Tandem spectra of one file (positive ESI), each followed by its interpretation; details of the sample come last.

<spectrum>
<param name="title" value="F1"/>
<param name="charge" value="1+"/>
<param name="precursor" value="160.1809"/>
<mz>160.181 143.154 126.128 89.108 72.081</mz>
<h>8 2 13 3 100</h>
<annotation>"C8H22N3+ precursor" "" "" "" "C4H10N+"</annotation>
</spectrum>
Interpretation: Ion formula C8H22N3+; adduct and structure open. Likely class: Organonitrogen compounds. (p = 1.00). Energy setting: 30.

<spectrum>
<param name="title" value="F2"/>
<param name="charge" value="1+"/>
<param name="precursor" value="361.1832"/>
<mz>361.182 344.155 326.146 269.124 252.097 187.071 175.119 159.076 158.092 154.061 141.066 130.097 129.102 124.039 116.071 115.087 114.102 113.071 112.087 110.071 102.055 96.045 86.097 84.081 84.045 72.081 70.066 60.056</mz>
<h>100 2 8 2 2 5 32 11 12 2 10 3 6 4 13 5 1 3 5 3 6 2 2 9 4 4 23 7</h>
<annotation>"C13H25N6O6+ precursor" "" "C13H20N5O5+" "C11H17N4O4+" "C11H14N3O4+" "C7H11N2O4+" "C6H15N4O2+" "C6H11N2O3+" "C6H12N3O2+" "C6H8N3O2+" "C6H9N2O2+" "C5H12N3O+" "C6H13N2O+" "C6H6NO2+" "C5H10NO2+" "C5H11N2O+" "C5H12N3+" "C5H9N2O+" "C5H10N3+" "C5H8N3+" "C4H8NO2+" "C5H6NO+" "C5H12N+" "C5H10N+" "C4H6NO+" "C4H10N+" "C4H8N+" ""</annotation>
</spectrum>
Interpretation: Likely formula C13H24N6O6 ([M+H]+, ion C13H25N6O6+). Likely class: Polypeptides. (p = 0.97). Energy setting: 30.
Chance of each structure for C13H24N6O6 [M+H]+: GER, NCC(=O)NC(CCC(=O)O)C(=O)NC(CCCN=C(N)N)C(=O)O: 0.48; none of these: 0.52

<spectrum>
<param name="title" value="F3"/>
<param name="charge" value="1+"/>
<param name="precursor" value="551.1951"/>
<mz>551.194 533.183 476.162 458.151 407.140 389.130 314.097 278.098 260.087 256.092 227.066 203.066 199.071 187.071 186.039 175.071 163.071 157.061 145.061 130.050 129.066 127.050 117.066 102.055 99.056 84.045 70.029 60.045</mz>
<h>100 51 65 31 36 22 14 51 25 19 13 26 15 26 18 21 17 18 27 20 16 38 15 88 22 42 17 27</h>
<annotation>"C19H31N6O13+ precursor" "C19H29N6O12+" "C17H26N5O11+" "C17H24N5O10+" "C14H23N4O10+" "" "C10H14N6O6+•" "C9H16N3O7+" "C9H14N3O6+" "" "C9H11N2O5+" "C7H11N2O5+" "C8H11N2O4+" "C7H11N2O4+" "C7H8NO5+" "C6H11N2O4+" "C5H11N2O4+" "C6H9N2O3+" "C5H9N2O3+" "C5H8NO3+" "C5H9N2O2+" "C5H7N2O2+" "C4H9N2O2+" "C4H8NO2+" "C4H7N2O+" "C4H6NO+" "C3H4NO+" "C2H6NO+"</annotation>
</spectrum>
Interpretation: Likely formula C19H30N6O13 ([M+H]+, ion C19H31N6O13+). (p = 0.99). Energy setting: 30.

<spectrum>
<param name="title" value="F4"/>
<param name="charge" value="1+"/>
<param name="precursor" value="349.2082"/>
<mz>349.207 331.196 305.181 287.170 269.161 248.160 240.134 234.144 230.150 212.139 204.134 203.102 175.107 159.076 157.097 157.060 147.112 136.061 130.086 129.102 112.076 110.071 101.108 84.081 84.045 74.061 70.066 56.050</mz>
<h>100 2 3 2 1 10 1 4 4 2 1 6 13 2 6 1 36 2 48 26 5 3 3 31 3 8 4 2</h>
<annotation>"C14H29N4O6+ precursor" "" "" "" "" "C10H22N3O4+" "" "" "C10H20N3O3+" "" "" "C8H15N2O4+" "C7H15N2O3+" "C6H11N2O3+" "C7H13N2O2+" "" "C6H15N2O2+" "" "C6H12NO2+" "C6H13N2O+" "C6H10NO+" "C5H8N3+" "C5H13N2+" "C5H10N+" "C4H6NO+" "C3H8NO+" "C4H8N+" ""</annotation>
</spectrum>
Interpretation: Likely formula C14H28N4O6 ([M+H]+, ion C14H29N4O6+). Likely class: Polypeptides. (p = 0.99). Energy setting: 30.
Chance of each structure for C14H28N4O6 [M+H]+: Thr-Thr-Lys, CC(O)C(N)C(=O)NC(C(=O)NC(CCCCN)C(=O)O)C(C)O: 0.43; none of these: 0.57

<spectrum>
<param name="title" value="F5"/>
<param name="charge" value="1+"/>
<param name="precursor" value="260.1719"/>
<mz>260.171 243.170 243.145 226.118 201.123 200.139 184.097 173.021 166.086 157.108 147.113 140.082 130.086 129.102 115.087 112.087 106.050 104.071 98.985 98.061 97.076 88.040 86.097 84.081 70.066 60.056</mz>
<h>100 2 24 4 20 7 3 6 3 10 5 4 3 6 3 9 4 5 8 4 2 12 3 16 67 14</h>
<annotation>"C10H22N5O3+ precursor" "" "C10H19N4O3+" "" "C9H17N2O3+" "C9H18N3O2+" "" "" "" "C6H13N4O+" "C6H15N2O2+" "C6H10N3O+" "" "C6H13N2O+" "" "C5H10N3+" "C3H8NO3+" "C4H10NO2+" "" "C5H8NO+" "" "C3H6NO2+" "C5H12N+" "C5H10N+" "C4H8N+" ""</annotation>
</spectrum>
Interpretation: Likely formula C10H21N5O3 ([M+H]+, ion C10H22N5O3+). Likely class: Carboxylic acids and derivatives. (p = 0.99). Energy setting: 30.
Chance of each structure for C10H21N5O3 [M+H]+: NC(N)=NCCCC(N)C(=O)NCCCC(=O)O: 0.39; none of these: 0.61
